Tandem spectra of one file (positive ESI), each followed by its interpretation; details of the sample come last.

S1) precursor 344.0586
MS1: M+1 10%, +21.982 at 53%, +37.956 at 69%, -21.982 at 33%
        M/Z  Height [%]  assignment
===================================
    65.0785           8
    89.9712          10
    92.1008          10
   104.1072          38
   152.0323          53 C5H7NNaO3+
   152.0422          10
   170.0422          88 C5H9NNaO4+
   180.0028          43 C6H5NaO5+•
   215.0161          68 C6H8NaO7+
   283.0689          12
   284.0724          41
   344.0582         100 C11H15NNaO10+ (precursor)
Ion C11H15NNaO10+, likely [M+Na]+ of C11H15NO10; structure open. Retention time: 21 s. Energy setting: 30.
Candidates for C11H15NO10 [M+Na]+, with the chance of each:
- 10% NC(CCC(=O)OC(CC(=O)O)(CC(=O)O)C(=O)O)C(=O)O
- 8% NC(CCC(=O)O)C(=O)OC(CC(=O)O)(CC(=O)O)C(=O)O
- 8% O=C(O)CCC(NC(=O)C(O)(CC(=O)O)CC(=O)O)C(=O)O
- 7% O=C(O)CCC(NC(=O)CC(O)(CC(=O)O)C(=O)O)C(=O)O
- 4% NC(CCC(=O)O)C(=O)OC(=O)CC(O)(CC(=O)O)C(=O)O
- 63% something else

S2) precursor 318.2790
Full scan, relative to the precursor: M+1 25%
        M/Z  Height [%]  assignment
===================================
    71.0499           9    C4H7O+
    91.0547          11     C7H7+
    92.1053           9
   103.0325           7
   183.1741         100  C12H23O+
   318.2787          26 C21H36NO+ (precursor)
Composition C21H36NO+; not identified further. Retention time: 35 s. Energy setting: 30.

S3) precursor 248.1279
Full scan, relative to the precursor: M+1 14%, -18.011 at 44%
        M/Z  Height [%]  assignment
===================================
    80.0501          36    C5H6N+
    92.1030          73
   104.9926          39
   109.9829          25
   121.0284          57   C7H5O2+
   149.0596         100 C9H9O2+ (C5H9NO lost)
   248.1291          31 C14H18NO3+ (precursor)
Composition C14H18NO3+; not identified further. Retention time: 36 s. Energy setting: 30.

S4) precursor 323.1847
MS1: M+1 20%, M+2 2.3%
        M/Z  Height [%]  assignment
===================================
    71.0499           8    C4H7O+
    83.0497          11    C5H7O+
   101.0601           9   C5H9O2+
   107.0494           6    C7H7O+
   149.0596          14   C9H9O2+
   161.0806          15  C7H13O4+
   163.1115         100  C11H15O+
   267.1220           9
   323.1873          54 C18H27O5+ (precursor)
Tentative composition C18H27O5+. Retention time: 45 s. Energy setting: 30.

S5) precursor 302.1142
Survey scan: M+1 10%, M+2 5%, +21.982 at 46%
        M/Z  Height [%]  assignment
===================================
   261.0876         100 C8H18N2NaO4S+ (C2H3N lost)
Composition C10H21N3NaO4S+; not identified further. Another ion of the same compound would help confirm this. Retention time: 17 s. Energy setting: 30.

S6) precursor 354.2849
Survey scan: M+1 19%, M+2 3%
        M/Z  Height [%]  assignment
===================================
    59.0499          18    C3H7O+
    87.0448          11   C4H7O2+
   103.0757         100  C5H11O2+
   119.0706          13  C5H11O3+
   119.1257           9
Ion C17H40NO6+, likely [M+NH4]+ of C17H36O6; structure open. Class: Organooxygen compounds. Retention time: 12 s. Energy setting: 30.
Candidates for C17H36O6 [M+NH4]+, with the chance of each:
- 24% CCCCOCCOCCOCOCCOCCOCCCC
- 76% something else

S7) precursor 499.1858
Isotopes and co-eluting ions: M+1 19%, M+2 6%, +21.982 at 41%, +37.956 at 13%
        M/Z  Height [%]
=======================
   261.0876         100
Composition C16H36N4NaO8S2+; not identified further. Another ion of the same compound would help confirm this. Retention time: 14 s. Energy setting: 30.

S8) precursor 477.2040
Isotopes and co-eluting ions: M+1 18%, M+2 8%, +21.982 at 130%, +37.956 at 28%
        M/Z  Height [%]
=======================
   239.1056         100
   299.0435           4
Composition C16H37N4O8S2+; not identified further. Class: Diazinanes. Retention time: 15 s. Energy setting: 30.

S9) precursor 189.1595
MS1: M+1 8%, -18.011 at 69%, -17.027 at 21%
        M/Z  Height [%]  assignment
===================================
    60.0816          36   C3H10N+
    72.0814           7   C4H10N+
    84.0815          64   C5H10N+
    86.9131           6
    92.1006          10
   100.0767           8 C5H10NO+ (C4H11NO lost)
   101.0797           8
   130.0863         100 C6H12NO2+ (C3H9N lost)
   189.1600          81 C9H21N2O2+ (precursor)
Composition C9H21N2O2+; not identified further. Class: Carboxylic acids and derivatives. Retention time: 40 s. Energy setting: 30.

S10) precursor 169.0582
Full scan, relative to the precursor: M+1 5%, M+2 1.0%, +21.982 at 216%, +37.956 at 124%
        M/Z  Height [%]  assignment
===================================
   124.0370           6 C4H7NNaO2+ (CH3NO lost)
   151.0477         100 C5H8N2NaO2+ (H2O lost)
   152.0317          46 C5H7NNaO3+ (NH3 lost)
   169.0582          15 C5H10N2NaO3+ (precursor)
Best structure, with high confidence: Glutamine, NC(=O)CCC(N)C(=O)O (C5H10N2O3, [M+Na]+). Retention time: 16 s. Energy setting: 30.
Candidates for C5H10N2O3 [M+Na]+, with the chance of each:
- 94% Glutamine, NC(=O)CCC(N)C(=O)O
- 6% something else

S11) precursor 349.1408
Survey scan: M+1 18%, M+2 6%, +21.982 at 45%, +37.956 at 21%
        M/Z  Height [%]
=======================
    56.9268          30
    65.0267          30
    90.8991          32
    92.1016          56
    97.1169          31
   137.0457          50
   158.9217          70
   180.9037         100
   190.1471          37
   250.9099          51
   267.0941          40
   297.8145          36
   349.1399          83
Unknown. Retention time: 22 s. Energy setting: 30.

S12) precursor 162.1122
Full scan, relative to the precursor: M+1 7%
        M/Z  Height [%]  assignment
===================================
    60.0816          16   C3H10N+
    85.0290           4 C4H5O2+ (C3H11NO lost)
   102.0917           5 C5H12NO+ (C2H4O2 lost)
   103.0393          21 C4H7O3+ (C3H9N lost)
   162.1122         100 C7H16NO3+ (precursor)
Composition C7H16NO3+; not identified further. Retention time: 15 s. Energy setting: 30.

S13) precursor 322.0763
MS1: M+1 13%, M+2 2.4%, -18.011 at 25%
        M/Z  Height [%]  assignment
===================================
    84.0450          73   C4H6NO+
    85.0290          14   C4H5O2+
   102.0553          24  C4H8NO2+
   129.0182           4   C5H5O4+
   130.0499          32  C5H8NO3+
   156.0290          13  C6H6NO4+
   166.0497           8  C8H8NO3+
   174.0396          22  C6H8NO5+
   176.0342           4  C9H6NO3+
   184.0599           5
   194.0446          65  C9H8NO4+
   212.0551         100 C9H10NO5+
   222.0394          23 C10H8NO5+
   240.0499          50 C10H10NO6+ (CH6O4 lost)
   258.0605          36 C10H12NO7+ (CH2O2 + H2O lost)
   276.0712          12 C10H14NO8+ (CH2O2 lost)
   286.0555           5 C11H12NO8+ (2 H2O lost)
Ion C11H16NO10+, likely [M+H]+ of C11H15NO10; structure open. Class: Carboxylic acids and derivatives. Retention time: 13 s. Energy setting: 30.
Candidates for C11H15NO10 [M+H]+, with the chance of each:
- 30% O=C(O)CCC(NC(=O)CC(O)(CC(=O)O)C(=O)O)C(=O)O
- 23% O=C(O)CCC(NC(=O)C(O)(CC(=O)O)CC(=O)O)C(=O)O
- 5% NC(CCC(=O)O)C(=O)OC(CC(=O)O)(CC(=O)O)C(=O)O
- 42% something else

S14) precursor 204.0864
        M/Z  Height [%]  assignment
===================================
    60.0816          17   C3H10N+
    85.0290         100   C4H5O2+
   145.0494          19 C6H9O4+ (C2H5NO lost)
Composition C8H14NO5+; not identified further. Retention time: 14 s. Energy setting: 30.

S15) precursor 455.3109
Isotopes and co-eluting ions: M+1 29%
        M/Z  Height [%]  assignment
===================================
    59.0612         100   C2H7N2+
Composition C24H43N2O6+; not identified further. Another ion of the same compound would help confirm this. Retention time: 45 s. Energy setting: 30.

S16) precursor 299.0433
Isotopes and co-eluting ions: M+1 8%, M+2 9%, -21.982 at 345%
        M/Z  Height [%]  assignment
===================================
    59.0612           1   C2H7N2+
   152.9591           1  C4H2KO4+
   299.0435         100 C8H17KN2NaO4S+ (precursor)
Composition C8H17KN2NaO4S+; not identified further. Another ion of the same compound would help confirm this. Retention time: 14 s. Energy setting: 30.

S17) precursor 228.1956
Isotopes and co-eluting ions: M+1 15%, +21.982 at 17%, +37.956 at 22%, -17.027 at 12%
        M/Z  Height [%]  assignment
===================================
    55.0551          14     C4H7+
    67.0550          23     C5H7+
    69.0707          19     C5H9+
    81.0705          41     C6H9+
    83.0862          46    C6H11+
    93.0703          11     C7H9+
    95.0860         100    C7H11+
    97.0650           9    C6H9O+
    97.1017          30    C7H13+
   104.9927          31
   107.0858           8    C8H11+
   109.1015          65    C8H13+
   111.0807          10   C7H11O+
   119.0858          16    C9H11+
   123.1168          10    C9H15+
   133.1013          19 C10H13+ (C3H13NO2 lost)
   147.1168           8 C11H15+ (C2H11NO2 lost)
   151.1481          10 C11H19+ (C2H7NO2 lost)
   175.1481          63 C13H19+ (2 H2O + NH3 lost)
   193.1585          27 C13H21O+ (H2O + NH3 lost)
   211.1698          10 C13H23O2+ (NH3 lost)
   228.1952           8 C13H26NO2+ (precursor)
Composition C13H26NO2+; not identified further. Class: Fatty Acyls. Retention time: 24 s. Energy setting: 30.

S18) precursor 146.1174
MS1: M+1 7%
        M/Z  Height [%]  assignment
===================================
    60.0816          33 C3H10N+ (C4H6O2 lost)
    87.0446          58 C4H7O2+ (C3H9N lost)
   146.1174         100 C7H16NO2+ (precursor)
Composition C7H16NO2+; not identified further. Retention time: 15 s. Energy setting: 30.

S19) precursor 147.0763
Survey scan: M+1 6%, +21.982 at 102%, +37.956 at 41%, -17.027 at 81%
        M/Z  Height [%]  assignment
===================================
    84.0450          95 C4H6NO+ (CH5NO2 lost)
    84.0814          40
    99.0920           8
   101.0713           8 C4H9N2O+ (CH2O2 lost)
   102.0553           4 C4H8NO2+ (CH3NO lost)
   112.0995           4
   130.0499         100 C5H8NO3+ (NH3 lost)
   130.0862          19
   147.0762           7 C5H11N2O3+ (precursor)
[M+H]+, C5H10N2O3, NC(=O)CCC(N)C(=O)O, Glutamine [level 2]. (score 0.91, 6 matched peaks). Retention time: 20 s. Energy setting: 30.

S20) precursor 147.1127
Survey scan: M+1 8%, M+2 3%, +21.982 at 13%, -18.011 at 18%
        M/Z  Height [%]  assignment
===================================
    58.0659          13 C3H8N+ (C3H7NO2 lost)
    84.0814           9 C5H10N+ (CH5NO2 lost)
    86.0606           6 C4H8NO+ (C2H7NO lost)
    92.1045           7
    99.0758           5
    99.0920          22 C5H11N2+ (CH4O2 lost)
   112.0997          11
   147.1126         100 C6H15N2O2+ (precursor)
Composition C6H15N2O2+; not identified further. Retention time: 6 s. Energy setting: 30.

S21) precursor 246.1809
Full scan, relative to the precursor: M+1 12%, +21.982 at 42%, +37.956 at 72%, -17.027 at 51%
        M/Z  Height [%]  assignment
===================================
    58.0659           8    C3H8N+
   100.0760          72  C5H10NO+
   102.0917          10  C5H12NO+
   103.0067          10
   106.0864          11 C4H12NO2+
   118.0861          10 C5H12NO2+
   121.0165          19
   146.1179          10 C7H16NO2+
   163.0636          14
   178.2010           9
   181.0740          15
   246.1810         100 C11H24N3O3+ (precursor)
Composition C11H24N3O3+; not identified further. Another ion of the same compound would help confirm this. Retention time: 26 s. Energy setting: 30.

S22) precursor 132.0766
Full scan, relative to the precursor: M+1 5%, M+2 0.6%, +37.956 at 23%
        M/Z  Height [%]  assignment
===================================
    90.0554         100 C3H8NO2+ (CH2N2 lost)
   132.0767          74 C4H10N3O2+ (precursor)
Composition C4H10N3O2+; not identified further. Class: Carboxylic acids and derivatives. Retention time: 15 s. Energy setting: 30.

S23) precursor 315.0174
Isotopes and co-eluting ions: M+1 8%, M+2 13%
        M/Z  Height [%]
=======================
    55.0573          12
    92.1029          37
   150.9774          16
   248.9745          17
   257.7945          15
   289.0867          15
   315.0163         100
Not annotated. Retention time: 34 s. Energy setting: 30.

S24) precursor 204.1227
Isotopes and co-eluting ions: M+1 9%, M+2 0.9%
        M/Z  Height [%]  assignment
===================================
    60.0816          17   C3H10N+
    85.0290         100   C4H5O2+
   145.0494          18 C6H9O4+ (C3H9N lost)
   204.1229          54 C9H18NO4+ (precursor)
Composition C9H18NO4+; not identified further. Class: Carboxylic acids and derivatives. Retention time: 14 s. Energy setting: 30.

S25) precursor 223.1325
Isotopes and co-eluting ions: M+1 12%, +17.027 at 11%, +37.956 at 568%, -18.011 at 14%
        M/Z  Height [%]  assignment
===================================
    57.0708          13     C4H9+
   107.0495         100    C7H7O+
   149.0599           9 C9H9O2+ (C4H10O lost)
Composition C13H19O3+; not identified further. Retention time: 39 s. Energy setting: 30.

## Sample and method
Source: Homo sapiens
Mass spectrometer: Thermo Q Exactive Orbitrap
Method: lipidomics, positive mode
Material: cultured CD34+-derived reticulocytes
Extract: MeOH:MeCN:H2O (5:3:2)
Dataset: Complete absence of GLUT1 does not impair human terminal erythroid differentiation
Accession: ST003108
